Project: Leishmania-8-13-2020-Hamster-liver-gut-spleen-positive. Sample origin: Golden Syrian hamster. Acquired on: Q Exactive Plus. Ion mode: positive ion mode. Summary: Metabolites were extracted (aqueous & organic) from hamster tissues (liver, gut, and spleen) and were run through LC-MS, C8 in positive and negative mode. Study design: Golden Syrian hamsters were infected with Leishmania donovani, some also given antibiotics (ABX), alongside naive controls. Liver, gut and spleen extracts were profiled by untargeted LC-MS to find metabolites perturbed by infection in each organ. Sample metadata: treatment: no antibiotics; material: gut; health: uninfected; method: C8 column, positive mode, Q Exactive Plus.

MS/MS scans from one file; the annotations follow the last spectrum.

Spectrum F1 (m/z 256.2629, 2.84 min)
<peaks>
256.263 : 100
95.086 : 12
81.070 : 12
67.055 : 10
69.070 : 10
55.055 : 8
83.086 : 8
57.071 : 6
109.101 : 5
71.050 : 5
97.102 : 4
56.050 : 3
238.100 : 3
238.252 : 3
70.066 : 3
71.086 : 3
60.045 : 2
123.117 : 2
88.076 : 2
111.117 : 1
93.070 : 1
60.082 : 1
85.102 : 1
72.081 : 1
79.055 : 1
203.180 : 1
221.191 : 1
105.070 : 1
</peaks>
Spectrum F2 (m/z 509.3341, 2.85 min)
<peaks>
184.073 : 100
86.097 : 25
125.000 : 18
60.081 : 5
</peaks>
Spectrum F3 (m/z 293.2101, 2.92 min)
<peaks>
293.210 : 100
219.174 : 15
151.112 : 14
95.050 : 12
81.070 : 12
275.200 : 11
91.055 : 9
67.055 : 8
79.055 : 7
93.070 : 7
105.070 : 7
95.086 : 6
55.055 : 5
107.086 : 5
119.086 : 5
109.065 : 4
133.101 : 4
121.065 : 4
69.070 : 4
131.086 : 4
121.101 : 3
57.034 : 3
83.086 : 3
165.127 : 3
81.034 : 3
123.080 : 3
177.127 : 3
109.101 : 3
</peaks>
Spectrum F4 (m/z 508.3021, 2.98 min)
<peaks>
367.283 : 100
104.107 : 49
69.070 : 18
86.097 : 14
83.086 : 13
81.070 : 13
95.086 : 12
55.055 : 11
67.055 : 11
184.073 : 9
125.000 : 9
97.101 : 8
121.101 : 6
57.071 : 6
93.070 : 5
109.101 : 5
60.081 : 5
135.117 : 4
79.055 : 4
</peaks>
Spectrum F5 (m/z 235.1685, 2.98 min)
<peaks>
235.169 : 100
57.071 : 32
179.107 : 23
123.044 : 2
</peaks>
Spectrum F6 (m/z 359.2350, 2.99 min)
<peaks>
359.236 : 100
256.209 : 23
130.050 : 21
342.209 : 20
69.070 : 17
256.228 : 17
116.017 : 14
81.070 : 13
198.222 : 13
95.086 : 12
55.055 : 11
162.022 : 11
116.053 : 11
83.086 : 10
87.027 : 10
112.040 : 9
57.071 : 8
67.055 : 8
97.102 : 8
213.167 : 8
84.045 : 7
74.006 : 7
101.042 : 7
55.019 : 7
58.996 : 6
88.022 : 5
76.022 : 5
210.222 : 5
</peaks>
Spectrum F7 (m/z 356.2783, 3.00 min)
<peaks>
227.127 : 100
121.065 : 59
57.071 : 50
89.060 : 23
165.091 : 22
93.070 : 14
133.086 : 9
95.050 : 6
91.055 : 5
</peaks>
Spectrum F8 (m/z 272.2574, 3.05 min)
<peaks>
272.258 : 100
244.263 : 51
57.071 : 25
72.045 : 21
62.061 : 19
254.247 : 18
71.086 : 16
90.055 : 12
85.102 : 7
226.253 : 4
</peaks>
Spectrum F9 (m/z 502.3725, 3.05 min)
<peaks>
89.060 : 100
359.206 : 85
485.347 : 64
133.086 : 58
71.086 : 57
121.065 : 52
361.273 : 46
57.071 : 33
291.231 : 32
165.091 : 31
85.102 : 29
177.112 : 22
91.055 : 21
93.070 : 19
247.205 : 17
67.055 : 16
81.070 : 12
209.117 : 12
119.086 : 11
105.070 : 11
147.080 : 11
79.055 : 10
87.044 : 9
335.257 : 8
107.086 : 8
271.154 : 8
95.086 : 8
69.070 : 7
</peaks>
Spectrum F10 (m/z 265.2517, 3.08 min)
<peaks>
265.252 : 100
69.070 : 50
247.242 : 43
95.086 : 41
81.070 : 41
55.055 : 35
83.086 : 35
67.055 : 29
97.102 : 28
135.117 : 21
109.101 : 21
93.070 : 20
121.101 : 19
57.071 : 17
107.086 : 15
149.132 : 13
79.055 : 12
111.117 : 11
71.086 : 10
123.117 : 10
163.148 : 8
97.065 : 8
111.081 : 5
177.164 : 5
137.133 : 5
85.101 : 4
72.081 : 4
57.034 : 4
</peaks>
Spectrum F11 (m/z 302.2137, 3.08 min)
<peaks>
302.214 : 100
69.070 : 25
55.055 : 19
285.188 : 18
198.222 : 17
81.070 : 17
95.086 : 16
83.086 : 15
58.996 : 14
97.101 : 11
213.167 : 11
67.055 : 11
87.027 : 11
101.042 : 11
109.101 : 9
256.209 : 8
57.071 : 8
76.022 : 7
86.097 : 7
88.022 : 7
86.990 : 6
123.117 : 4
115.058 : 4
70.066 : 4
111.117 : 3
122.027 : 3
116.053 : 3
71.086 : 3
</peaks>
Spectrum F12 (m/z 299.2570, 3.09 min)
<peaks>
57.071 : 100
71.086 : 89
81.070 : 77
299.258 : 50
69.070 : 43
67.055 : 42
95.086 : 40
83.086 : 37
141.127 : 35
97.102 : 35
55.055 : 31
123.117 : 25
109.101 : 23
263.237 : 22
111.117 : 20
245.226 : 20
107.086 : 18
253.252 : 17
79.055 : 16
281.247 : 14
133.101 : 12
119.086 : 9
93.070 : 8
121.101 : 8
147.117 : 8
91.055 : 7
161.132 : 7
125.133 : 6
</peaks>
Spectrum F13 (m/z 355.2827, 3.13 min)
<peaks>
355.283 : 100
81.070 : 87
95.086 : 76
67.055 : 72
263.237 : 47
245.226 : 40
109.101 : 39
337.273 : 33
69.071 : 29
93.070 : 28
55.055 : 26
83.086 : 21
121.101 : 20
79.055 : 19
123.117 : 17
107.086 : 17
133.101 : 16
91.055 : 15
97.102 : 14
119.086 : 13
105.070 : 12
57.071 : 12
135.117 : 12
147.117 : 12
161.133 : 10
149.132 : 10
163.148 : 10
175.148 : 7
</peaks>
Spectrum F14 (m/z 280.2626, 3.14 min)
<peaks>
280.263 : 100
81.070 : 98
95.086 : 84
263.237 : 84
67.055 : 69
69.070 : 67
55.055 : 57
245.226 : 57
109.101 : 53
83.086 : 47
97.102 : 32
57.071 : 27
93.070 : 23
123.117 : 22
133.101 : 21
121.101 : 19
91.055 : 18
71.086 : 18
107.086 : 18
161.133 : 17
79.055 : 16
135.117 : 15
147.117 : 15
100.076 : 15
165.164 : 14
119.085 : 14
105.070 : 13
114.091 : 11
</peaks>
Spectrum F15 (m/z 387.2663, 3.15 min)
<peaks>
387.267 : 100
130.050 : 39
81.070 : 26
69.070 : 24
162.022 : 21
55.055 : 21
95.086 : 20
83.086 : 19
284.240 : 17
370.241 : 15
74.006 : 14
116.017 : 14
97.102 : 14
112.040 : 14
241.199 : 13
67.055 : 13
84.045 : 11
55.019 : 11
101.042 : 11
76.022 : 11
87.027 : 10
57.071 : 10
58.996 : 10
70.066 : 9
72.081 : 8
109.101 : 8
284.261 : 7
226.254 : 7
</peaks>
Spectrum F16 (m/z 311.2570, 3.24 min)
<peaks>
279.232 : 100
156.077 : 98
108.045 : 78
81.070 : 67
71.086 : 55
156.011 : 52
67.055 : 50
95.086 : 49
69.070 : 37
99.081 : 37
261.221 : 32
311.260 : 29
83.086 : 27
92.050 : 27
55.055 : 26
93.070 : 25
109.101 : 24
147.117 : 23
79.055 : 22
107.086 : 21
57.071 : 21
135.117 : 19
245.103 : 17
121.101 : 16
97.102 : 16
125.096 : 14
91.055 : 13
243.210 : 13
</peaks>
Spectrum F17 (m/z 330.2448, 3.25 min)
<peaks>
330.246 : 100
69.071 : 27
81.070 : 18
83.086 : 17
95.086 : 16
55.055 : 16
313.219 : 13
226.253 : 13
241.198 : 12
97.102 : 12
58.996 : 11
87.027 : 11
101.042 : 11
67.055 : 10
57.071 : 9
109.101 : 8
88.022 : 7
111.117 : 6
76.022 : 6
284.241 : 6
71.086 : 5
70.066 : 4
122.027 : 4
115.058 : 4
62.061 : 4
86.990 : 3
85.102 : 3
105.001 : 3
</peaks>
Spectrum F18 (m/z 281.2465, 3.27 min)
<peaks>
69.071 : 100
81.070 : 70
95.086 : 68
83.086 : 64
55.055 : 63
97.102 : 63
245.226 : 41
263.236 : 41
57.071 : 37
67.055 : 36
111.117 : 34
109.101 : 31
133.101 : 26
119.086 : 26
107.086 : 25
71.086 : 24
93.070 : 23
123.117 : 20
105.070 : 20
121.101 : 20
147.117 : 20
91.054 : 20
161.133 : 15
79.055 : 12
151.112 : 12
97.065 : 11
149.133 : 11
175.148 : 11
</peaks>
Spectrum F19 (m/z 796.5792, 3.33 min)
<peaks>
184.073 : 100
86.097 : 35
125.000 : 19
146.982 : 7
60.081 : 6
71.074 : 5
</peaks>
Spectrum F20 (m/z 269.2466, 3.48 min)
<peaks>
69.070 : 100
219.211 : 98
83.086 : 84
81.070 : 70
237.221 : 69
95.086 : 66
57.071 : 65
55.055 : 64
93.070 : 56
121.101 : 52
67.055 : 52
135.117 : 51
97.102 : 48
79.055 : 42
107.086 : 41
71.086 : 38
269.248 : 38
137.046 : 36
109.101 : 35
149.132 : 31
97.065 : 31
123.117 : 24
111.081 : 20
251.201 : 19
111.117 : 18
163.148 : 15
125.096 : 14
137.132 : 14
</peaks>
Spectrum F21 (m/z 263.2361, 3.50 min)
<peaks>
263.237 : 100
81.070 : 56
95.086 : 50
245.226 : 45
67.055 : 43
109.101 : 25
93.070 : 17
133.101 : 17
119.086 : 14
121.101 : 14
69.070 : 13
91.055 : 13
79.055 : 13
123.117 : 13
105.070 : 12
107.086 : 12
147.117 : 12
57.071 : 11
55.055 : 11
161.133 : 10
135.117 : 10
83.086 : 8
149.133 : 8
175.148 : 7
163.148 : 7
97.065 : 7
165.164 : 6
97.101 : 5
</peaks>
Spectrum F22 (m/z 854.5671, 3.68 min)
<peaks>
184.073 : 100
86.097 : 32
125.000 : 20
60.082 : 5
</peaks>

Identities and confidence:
F1 (256.2629): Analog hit: a known compound | CCCCCCCCCCCCCC(=O)CN | [M+H]+ | delta +14.0157 | +CH2. Likely C16H33NO, observed as [M+H]+. Likely change: one more CH2 (methylated form or homolog).
Peak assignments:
  55.055: C4H7+
  56.050: C3H6N+
  57.071: C4H9+
  60.045: C2H6NO+
  67.055: C5H7+
  69.070: C5H9+
  70.066: C4H8N+
  71.050: C4H7O+
  71.086: C5H11+
  79.055: C6H7+
  81.070: C6H9+
  83.086: C6H11+
  85.102: C6H13+
  93.070: C7H9+
  95.086: C7H11+
  97.102: C7H13+
  109.101: C8H13+
  111.117: C8H15+
  123.117: C9H15+
  256.263: C16H34NO+ (precursor)
F2 (509.3341): Composition C24H50N2O7P+; not identified further.
Peak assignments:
  60.081: C3H10N+
  86.097: C5H12N+
  125.000: C2H6O4P+
  184.073: C5H15NO4P+
Chance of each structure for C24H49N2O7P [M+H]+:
  CCCCCCCCCCCCCCCC(=O)NC(COP(=O)([O-])OCC[N+](C)(C)C)C(=O)O 14%
  none of these 86%
F3 (293.2101): Composition C18H29O3+; not identified further.
Peak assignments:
  55.055: C4H7+
  57.034: C3H5O+
  67.055: C5H7+
  69.070: C5H9+
  79.055: C6H7+
  81.034: C5H5O+
  81.070: C6H9+
  83.086: C6H11+
  91.055: C7H7+
  93.070: C7H9+
  95.050: C6H7O+
  95.086: C7H11+
  105.070: C8H9+
  107.086: C8H11+
  109.065: C7H9O+
  109.101: C8H13+
  119.086: C9H11+
  121.065: C8H9O+
  121.101: C9H13+
  123.080: C8H11O+
  131.086: C10H11+
  133.101: C10H13+
  151.112: C10H15O+
  165.127: C11H17O+
  177.127: C12H17O+
  219.174: C15H23O+ (C3H6O2 lost)
  275.200: C18H27O2+ (H2O lost)
  293.210: C18H29O3+ (precursor)
F4 (508.3021): Composition C24H47NO8P+; not identified further.
Peak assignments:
  55.055: C4H7+
  57.071: C4H9+
  60.081: C3H10N+
  67.055: C5H7+
  69.070: C5H9+
  79.055: C6H7+
  81.070: C6H9+
  83.086: C6H11+
  86.097: C5H12N+
  93.070: C7H9+
  95.086: C7H11+
  97.101: C7H13+
  104.107: C5H14NO+
  109.101: C8H13+
  121.101: C9H13+
  125.000: C2H6O4P+
  135.117: C10H15+
  184.073: C5H15NO4P+
  367.283: C22H39O4+
F5 (235.1685): Composition C15H23O2+; not identified further.
Peak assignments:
  57.071: C4H9+
  123.044: C7H7O2+
  179.107: C11H15O2+ (C4H8 lost)
  235.169: C15H23O2+ (precursor)
F6 (359.2350): Ion formula probably C18H35N2O3S+. (p = 0.52).
Peak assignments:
  55.019: C3H3O+
  55.055: C4H7+
  57.071: C4H9+
  58.996: C2H3S+
  67.055: C5H7+
  69.070: C5H9+
  74.006: C2H4NS+
  76.022: C2H6NS+
  81.070: C6H9+
  83.086: C6H11+
  84.045: C4H6NO+
  87.027: C4H7S+
  88.022: C3H6NS+
  95.086: C7H11+
  97.102: C7H13+
  101.042: C5H9S+
  112.040: C5H6NO2+
  116.017: C4H6NOS+
  116.053: C5H10NS+
  130.050: C5H8NO3+
  198.222: C13H28N+
  210.222: C14H28N+
  213.167: C13H25S+
  256.209: C15H30NS+
  256.228: C15H30NO2+
  342.209: C18H32NO3S+ (NH3 lost)
  359.236: C18H35N2O3S+ (precursor)
F7 (356.2783): Composition C20H38NO4+; not identified further. Likely class: Benzene and substituted derivatives. (p = 1.00).
Peak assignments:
  57.071: C4H9+
  91.055: C7H7+
  93.070: C7H9+
  95.050: C6H7O+
  121.065: C8H9O+
  165.091: C10H13O2+
  227.127: C12H19O4+
F8 (272.2574): C16H34NO2+; most likely C16H33NO2 as [M+H]+. No structure assigned. (p = 0.88).
Peak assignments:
  57.071: C4H9+
  62.061: C2H8NO+
  71.086: C5H11+
  72.045: C3H6NO+
  85.102: C6H13+
  90.055: C3H8NO2+
  226.253: C15H32N+ (CH2O2 lost)
  244.263: C15H34NO+ (CO lost)
  254.247: C16H32NO+ (H2O lost)
  272.258: C16H34NO2+ (precursor)
F9 (502.3725): Composition C27H52NO7+; not identified further.
Peak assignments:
  57.071: C4H9+
  67.055: C5H7+
  69.070: C5H9+
  71.086: C5H11+
  79.055: C6H7+
  81.070: C6H9+
  85.102: C6H13+
  87.044: C4H7O2+
  91.055: C7H7+
  93.070: C7H9+
  95.086: C7H11+
  105.070: C8H9+
  107.086: C8H11+
  119.086: C9H11+
  121.065: C8H9O+
  147.080: C10H11O+
  165.091: C10H13O2+
  209.117: C12H17O3+
  247.205: C17H27O+
  271.154: C14H23O5+
  359.206: C18H31O7+
  485.347: C27H49O7+ (NH3 lost)
F10 (265.2517): Composition C18H33O+; not identified further. Likely class: Fatty Acyls. (p = 1.00).
Peak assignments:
  55.055: C4H7+
  57.034: C3H5O+
  57.071: C4H9+
  67.055: C5H7+
  69.070: C5H9+
  71.086: C5H11+
  79.055: C6H7+
  81.070: C6H9+
  83.086: C6H11+
  85.101: C6H13+
  93.070: C7H9+
  95.086: C7H11+
  97.065: C6H9O+
  97.102: C7H13+
  107.086: C8H11+
  109.101: C8H13+
  111.081: C7H11O+
  111.117: C8H15+
  121.101: C9H13+
  123.117: C9H15+
  135.117: C10H15+
  137.133: C10H17+
  149.132: C11H17+
  163.148: C12H19+
  177.164: C13H21+ (C5H12O lost)
  247.242: C18H31+ (H2O lost)
  265.252: C18H33O+ (precursor)
F11 (302.2137): C16H32NO2S+; most likely C16H31NO2S as [M+H]+. No structure assigned. (p = 0.97).
Peak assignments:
  55.055: C4H7+
  57.071: C4H9+
  58.996: C2H3S+
  67.055: C5H7+
  69.070: C5H9+
  70.066: C4H8N+
  71.086: C5H11+
  76.022: C2H6NS+
  81.070: C6H9+
  83.086: C6H11+
  86.097: C5H12N+
  86.990: C3H3OS+
  87.027: C4H7S+
  88.022: C3H6NS+
  95.086: C7H11+
  97.101: C7H13+
  101.042: C5H9S+
  109.101: C8H13+
  111.117: C8H15+
  115.058: C6H11S+
  116.053: C5H10NS+
  122.027: C3H8NO2S+
  123.117: C9H15+
  198.222: C13H28N+
  213.167: C13H25S+ (C3H7NO2 lost)
  256.209: C15H30NS+ (CH2O2 lost)
  285.188: C16H29O2S+ (NH3 lost)
  302.214: C16H32NO2S+ (precursor)
Chance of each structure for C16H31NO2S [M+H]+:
  2-dodecyl-1,3-thiazolidine-4-carboxylic acid, CCCCCCCCCCCCC1NC(C(=O)O)CS1 44%
  CCCCCCCCCCC(C)C1NC(C(=O)O)CS1 (in silico) 4%
  none of these 52%
F12 (299.2570): C18H35O3+; most likely C18H34O3 as [M+H]+. No structure assigned.
Peak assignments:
  55.055: C4H7+
  57.071: C4H9+
  67.055: C5H7+
  69.070: C5H9+
  71.086: C5H11+
  79.055: C6H7+
  81.070: C6H9+
  83.086: C6H11+
  91.055: C7H7+
  93.070: C7H9+
  95.086: C7H11+
  97.102: C7H13+
  107.086: C8H11+
  109.101: C8H13+
  111.117: C8H15+
  119.086: C9H11+
  121.101: C9H13+
  123.117: C9H15+
  125.133: C9H17+
  133.101: C10H13+
  141.127: C9H17O+
  147.117: C11H15+
  161.132: C12H17+
  245.226: C18H29+ (3 H2O lost)
  253.252: C17H33O+ (CH2O2 lost)
  263.237: C18H31O+ (2 H2O lost)
  281.247: C18H33O2+ (H2O lost)
  299.258: C18H35O3+ (precursor)
Chance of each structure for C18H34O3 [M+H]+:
  9-Oxooctadecanoic acid, CCCCCCCCCC(=O)CCCCCCCC(=O)O 46%
  10-Oxooctadecanoic acid, CCCCCCCCC(=O)CCCCCCCCC(=O)O 5%
  FA 18:1+1O, CCCCCCCCC1OC1CCCCCCCC(=O)O 4%
  none of these 45%
F13 (355.2827): Level 3: C21H38O4 | [M+H]+ | MG 18:2 or isomer.
Peak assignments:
  79.055: C6H7+
  81.070: C6H9+
  83.086: C6H11+
  91.055: C7H7+
  93.070: C7H9+
  95.086: C7H11+
  97.102: C7H13+
  105.070: C8H9+
  107.086: C8H11+
  109.101: C8H13+
  119.086: C9H11+
  121.101: C9H13+
  123.117: C9H15+
  133.101: C10H13+
  135.117: C10H15+
  147.117: C11H15+
  149.132: C11H17+
  161.133: C12H17+
  163.148: C12H19+
  175.148: C13H19+
  245.226: C18H29+
  263.237: C18H31O+ (C3H8O3 lost)
  337.273: C21H37O3+ (H2O lost)
  355.283: C21H39O4+ (precursor)
F14 (280.2626): Composition C18H34NO+; not identified further. Likely class: Fatty Acyls.
Peak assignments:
  55.055: C4H7+
  57.071: C4H9+
  67.055: C5H7+
  69.070: C5H9+
  71.086: C5H11+
  79.055: C6H7+
  81.070: C6H9+
  83.086: C6H11+
  91.055: C7H7+
  93.070: C7H9+
  95.086: C7H11+
  97.102: C7H13+
  100.076: C5H10NO+
  105.070: C8H9+
  107.086: C8H11+
  109.101: C8H13+
  114.091: C6H12NO+
  119.085: C9H11+
  121.101: C9H13+
  123.117: C9H15+
  133.101: C10H13+
  135.117: C10H15+
  147.117: C11H15+
  165.164: C12H21+
  245.226: C18H29+ (H2O + NH3 lost)
  263.237: C18H31O+ (NH3 lost)
  280.263: C18H34NO+ (precursor)
F15 (387.2663): Formula C20H38N2O3S ([M+H]+), rings plus double bonds: 3. No structure assigned.
Peak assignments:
  55.019: C3H3O+
  55.055: C4H7+
  57.071: C4H9+
  58.996: C2H3S+
  67.055: C5H7+
  69.070: C5H9+
  70.066: C4H8N+
  72.081: C4H10N+
  74.006: C2H4NS+
  76.022: C2H6NS+
  81.070: C6H9+
  83.086: C6H11+
  84.045: C4H6NO+
  87.027: C4H7S+
  95.086: C7H11+
  97.102: C7H13+
  101.042: C5H9S+
  109.101: C8H13+
  112.040: C5H6NO2+
  116.017: C4H6NOS+
  130.050: C5H8NO3+
  226.254: C15H32N+
  241.199: C15H29S+
  284.240: C20H30N+
  370.241: C20H36NO3S+ (NH3 lost)
  387.267: C20H39N2O3S+ (precursor)
F16 (311.2570): Composition C19H35O3+; not identified further. (p = 0.99).
Peak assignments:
  55.055: C4H7+
  57.071: C4H9+
  67.055: C5H7+
  69.070: C5H9+
  71.086: C5H11+
  79.055: C6H7+
  81.070: C6H9+
  83.086: C6H11+
  91.055: C7H7+
  93.070: C7H9+
  95.086: C7H11+
  97.102: C7H13+
  99.081: C6H11O+
  107.086: C8H11+
  109.101: C8H13+
  121.101: C9H13+
  125.096: C8H13O+
  135.117: C10H15+
  147.117: C11H15+
  261.221: C18H29O+ (CH6O2 lost)
  279.232: C18H31O2+ (CH4O lost)
  311.260: C19H35O3+ (precursor)
F17 (330.2448): C18H36NO2S+; most likely C18H35NO2S as [M+H]+. No structure assigned. (p = 0.96).
Peak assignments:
  55.055: C4H7+
  57.071: C4H9+
  58.996: C2H3S+
  62.061: C2H8NO+
  67.055: C5H7+
  69.071: C5H9+
  70.066: C4H8N+
  71.086: C5H11+
  76.022: C2H6NS+
  81.070: C6H9+
  83.086: C6H11+
  85.102: C6H13+
  86.990: C3H3OS+
  87.027: C4H7S+
  88.022: C3H6NS+
  95.086: C7H11+
  97.102: C7H13+
  101.042: C5H9S+
  105.001: C3H5O2S+
  109.101: C8H13+
  111.117: C8H15+
  115.058: C6H11S+
  122.027: C3H8NO2S+
  226.253: C15H32N+
  241.198: C15H29S+ (C3H7NO2 lost)
  284.241: C17H34NS+ (CH2O2 lost)
  313.219: C18H33O2S+ (NH3 lost)
  330.246: C18H36NO2S+ (precursor)
Chance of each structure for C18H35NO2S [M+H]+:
  CCCCCCCCCCCCCCC1NC(C(=O)O)CS1 (in silico) 21%
  none of these 79%
F18 (281.2465): Composition C18H33O2+; not identified further.
Peak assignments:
  55.055: C4H7+
  57.071: C4H9+
  67.055: C5H7+
  69.071: C5H9+
  71.086: C5H11+
  79.055: C6H7+
  81.070: C6H9+
  83.086: C6H11+
  91.054: C7H7+
  93.070: C7H9+
  95.086: C7H11+
  97.065: C6H9O+
  97.102: C7H13+
  105.070: C8H9+
  107.086: C8H11+
  109.101: C8H13+
  111.117: C8H15+
  119.086: C9H11+
  121.101: C9H13+
  123.117: C9H15+
  133.101: C10H13+
  147.117: C11H15+
  149.133: C11H17+
  151.112: C10H15O+
  245.226: C18H29+ (2 H2O lost)
  263.236: C18H31O+ (H2O lost)
F19 (796.5792): Ion formula probably C45H83NO8P+.
Peak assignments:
  60.081: C3H10N+
  86.097: C5H12N+
  125.000: C2H6O4P+
  184.073: C5H15NO4P+
F20 (269.2466): Composition C17H33O2+; not identified further. (p = 1.00).
Peak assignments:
  55.055: C4H7+
  57.071: C4H9+
  67.055: C5H7+
  69.070: C5H9+
  71.086: C5H11+
  79.055: C6H7+
  81.070: C6H9+
  83.086: C6H11+
  93.070: C7H9+
  95.086: C7H11+
  97.065: C6H9O+
  97.102: C7H13+
  107.086: C8H11+
  109.101: C8H13+
  111.081: C7H11O+
  111.117: C8H15+
  121.101: C9H13+
  123.117: C9H15+
  125.096: C8H13O+
  135.117: C10H15+
  137.132: C10H17+
  219.211: C16H27+ (CH6O2 lost)
  237.221: C16H29O+ (CH4O lost)
  269.248: C17H33O2+ (precursor)
Chance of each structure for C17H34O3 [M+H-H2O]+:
  methyl 7-hydroxyhexadecanoate, CCCCCCCCCC(O)CCCCCC(=O)OC 7%
  methyl 10-hydroxyhexadecanoate, CCCCCCC(O)CCCCCCCCC(=O)OC 7%
  methyl 8-hydroxyhexadecanoate, CCCCCCCCC(O)CCCCCCC(=O)OC 6%
  methyl 6-hydroxyhexadecanoate, CCCCCCCCCCC(O)CCCCC(=O)OC 5%
  methyl 9-hydroxyhexadecanoate, CCCCCCCC(O)CCCCCCCC(=O)OC 3%
  none of these 72%
F21 (263.2361): Composition C18H31O+; not identified further.
Peak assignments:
  55.055: C4H7+
  57.071: C4H9+
  67.055: C5H7+
  69.070: C5H9+
  79.055: C6H7+
  81.070: C6H9+
  83.086: C6H11+
  91.055: C7H7+
  93.070: C7H9+
  95.086: C7H11+
  97.065: C6H9O+
  97.101: C7H13+
  105.070: C8H9+
  107.086: C8H11+
  109.101: C8H13+
  119.086: C9H11+
  121.101: C9H13+
  123.117: C9H15+
  133.101: C10H13+
  135.117: C10H15+
  147.117: C11H15+
  149.133: C11H17+
  161.133: C12H17+
  163.148: C12H19+
  165.164: C12H21+ (C6H10O lost)
  175.148: C13H19+ (C5H12O lost)
  245.226: C18H29+ (H2O lost)
  263.237: C18H31O+ (precursor)
F22 (854.5671): [M+H]+ of PC 42:10, C50H80NO8P. (p = 0.99).
Peak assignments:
  60.082: C3H10N+
  86.097: C5H12N+
  125.000: C2H6O4P+
  184.073: C5H15NO4P+
